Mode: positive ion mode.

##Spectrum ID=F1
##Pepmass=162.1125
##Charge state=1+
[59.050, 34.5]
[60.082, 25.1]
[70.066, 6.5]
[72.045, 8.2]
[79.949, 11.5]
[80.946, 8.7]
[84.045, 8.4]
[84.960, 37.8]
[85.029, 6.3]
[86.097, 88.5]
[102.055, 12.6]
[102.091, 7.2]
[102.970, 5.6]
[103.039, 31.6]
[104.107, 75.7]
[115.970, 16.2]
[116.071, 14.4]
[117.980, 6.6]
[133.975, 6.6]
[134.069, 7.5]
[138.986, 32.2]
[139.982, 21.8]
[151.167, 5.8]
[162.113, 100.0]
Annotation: The ion is C7H16NO3+. Retention time: 0.6 min.
Peaks: 59.050 C3H7O+ | 60.082 C3H10N+ | 70.066 C4H8N+ | 72.045 C3H6NO+ | 84.045 C4H6NO+ | 85.029 C4H5O2+ | 86.097 C5H12N+ | 102.055 C4H8NO2+ | 102.091 C5H12NO+ | 103.039 C4H7O3+ | 104.107 C5H14NO+ | 116.071 C5H10NO2+ | 162.113 C7H16NO3+ precursor

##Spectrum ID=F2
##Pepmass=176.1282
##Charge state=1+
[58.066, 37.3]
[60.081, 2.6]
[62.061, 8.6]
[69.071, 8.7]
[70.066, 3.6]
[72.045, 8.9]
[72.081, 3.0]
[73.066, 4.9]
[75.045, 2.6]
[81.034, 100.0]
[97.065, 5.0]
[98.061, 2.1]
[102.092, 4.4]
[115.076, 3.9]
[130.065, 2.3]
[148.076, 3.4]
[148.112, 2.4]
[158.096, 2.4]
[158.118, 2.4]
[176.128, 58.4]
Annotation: The ion is C8H18NO3+. Retention time: 0.6 min.
Peaks: 58.066 C3H8N+ | 62.061 C2H8NO+ | 69.071 C5H9+ | 72.045 C3H6NO+ | 73.066 C4H9O+ | 81.034 C5H5O+ | 97.065 C6H9O+ | 102.092 C5H12NO+ | 176.128 C8H18NO3+ precursor

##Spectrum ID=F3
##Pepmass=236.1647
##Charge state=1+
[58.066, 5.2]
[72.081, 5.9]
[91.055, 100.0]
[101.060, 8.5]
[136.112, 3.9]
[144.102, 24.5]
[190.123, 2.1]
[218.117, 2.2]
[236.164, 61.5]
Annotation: Ion C14H22NO2+, likely [M]+ of C14H22NO2; structure open. Retention time: 0.7 min.
Peaks: 58.066 C3H8N+ | 72.081 C4H10N+ | 91.055 C7H7+ | 101.060 C5H9O2+ | 144.102 C7H14NO2+ | 236.164 C14H22NO2+ precursor
Chance of each structure for C14H22NO2 [M]+: C[N+](C)(CCCCC(=O)O)Cc1ccccc1 (in silico): 0.17 | something else: 0.83

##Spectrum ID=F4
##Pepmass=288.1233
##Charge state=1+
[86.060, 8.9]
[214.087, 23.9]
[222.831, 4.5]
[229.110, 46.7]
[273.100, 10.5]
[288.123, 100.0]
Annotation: The ion is C16H18NO4+. Retention time: 1.2 min.
Peaks: 86.060 C4H8NO+ | 214.087 C13H12NO2+ | 229.110 C14H15NO2+• | 273.100 C15H15NO4+• | 288.123 C16H18NO4+ precursor

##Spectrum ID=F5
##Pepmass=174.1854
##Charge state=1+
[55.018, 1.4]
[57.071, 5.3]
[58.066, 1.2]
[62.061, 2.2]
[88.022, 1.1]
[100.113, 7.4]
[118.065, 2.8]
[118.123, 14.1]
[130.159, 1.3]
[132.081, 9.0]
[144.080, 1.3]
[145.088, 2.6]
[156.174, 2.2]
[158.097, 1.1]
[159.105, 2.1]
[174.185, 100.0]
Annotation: Ion C10H24NO+, likely [M+H]+ of C10H23NO; structure open. Likely class: Organonitrogen compounds. Retention time: 1.2 min.
Peaks: 57.071 C4H9+ | 58.066 C3H8N+ | 62.061 C2H8NO+ | 100.113 C6H14N+ | 118.123 C6H16NO+ | 130.159 C8H20N+ | 156.174 C10H22N+ | 174.185 C10H24NO+ precursor
Chance of each structure for C10H23NO [M+H]+: 2-(dibutylamino)ethanol, CCCCN(CCO)CCCC: 0.30 | 2-[bis(2-methylpropyl)amino]ethanol, CC(C)CN(CCO)CC(C)C: 0.12 | something else: 0.58

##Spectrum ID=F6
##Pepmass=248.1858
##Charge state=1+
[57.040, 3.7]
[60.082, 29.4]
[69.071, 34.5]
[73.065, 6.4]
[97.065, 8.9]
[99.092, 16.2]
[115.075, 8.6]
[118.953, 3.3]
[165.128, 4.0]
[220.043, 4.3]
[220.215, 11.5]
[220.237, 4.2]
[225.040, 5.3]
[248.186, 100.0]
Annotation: The ion is C12H26NO4+. Retention time: 1.6 min.
Peaks: 60.082 C3H10N+ | 69.071 C5H9+ | 73.065 C4H9O+ | 97.065 C6H9O+ | 115.075 C6H11O2+ | 165.128 C11H17O+ | 248.186 C12H26NO4+ precursor
Chance of each structure for C12H26NO4 [M]+: C[N+](C)(C)CCCCCC(=O)OCC(O)CO (in silico): 0.11 | something else: 0.89

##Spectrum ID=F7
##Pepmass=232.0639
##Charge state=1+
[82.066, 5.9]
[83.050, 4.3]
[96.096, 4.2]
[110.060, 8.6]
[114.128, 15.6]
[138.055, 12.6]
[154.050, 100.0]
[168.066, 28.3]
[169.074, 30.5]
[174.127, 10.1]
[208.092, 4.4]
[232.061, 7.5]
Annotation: C9H14NO4S+ fits the precursor and fragments; [M+H]+ of C9H13NO4S. Structure not assigned. Retention time: 1.6 min.
Peaks: 82.066 C5H8N+ | 83.050 C5H7O+ | 110.060 C6H8NO+ | 138.055 C7H8NO2+ | 154.050 C7H8NO3+ | 168.066 C8H10NO3+ | 169.074 C8H11NO3+•

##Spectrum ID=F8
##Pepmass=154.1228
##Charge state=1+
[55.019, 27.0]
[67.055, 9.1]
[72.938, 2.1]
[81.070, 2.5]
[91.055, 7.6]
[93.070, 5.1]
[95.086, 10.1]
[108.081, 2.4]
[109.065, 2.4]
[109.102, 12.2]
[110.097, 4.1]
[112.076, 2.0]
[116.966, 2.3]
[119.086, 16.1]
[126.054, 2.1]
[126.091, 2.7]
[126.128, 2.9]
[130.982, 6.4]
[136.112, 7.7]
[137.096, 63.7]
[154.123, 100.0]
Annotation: The ion is C9H16NO+. Retention time: 1.6 min.
Peaks: 55.019 C3H3O+ | 67.055 C5H7+ | 91.055 C7H7+ | 93.070 C7H9+ | 95.086 C7H11+ | 109.102 C8H13+ | 110.097 C7H12N+ | 119.086 C9H11+ | 126.091 C7H12NO+ | 126.128 C8H16N+ | 136.112 C9H14N+ | 137.096 C9H13O+ | 154.123 C9H16NO+ precursor

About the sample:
Source given for the study: environmental samples
Mass spectrometer: Q Exactive HF
Preparation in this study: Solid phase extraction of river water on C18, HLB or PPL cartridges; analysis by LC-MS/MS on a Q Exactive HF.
Material: river water dissolved organic matter
Extract: PPL solid phase extraction
Project: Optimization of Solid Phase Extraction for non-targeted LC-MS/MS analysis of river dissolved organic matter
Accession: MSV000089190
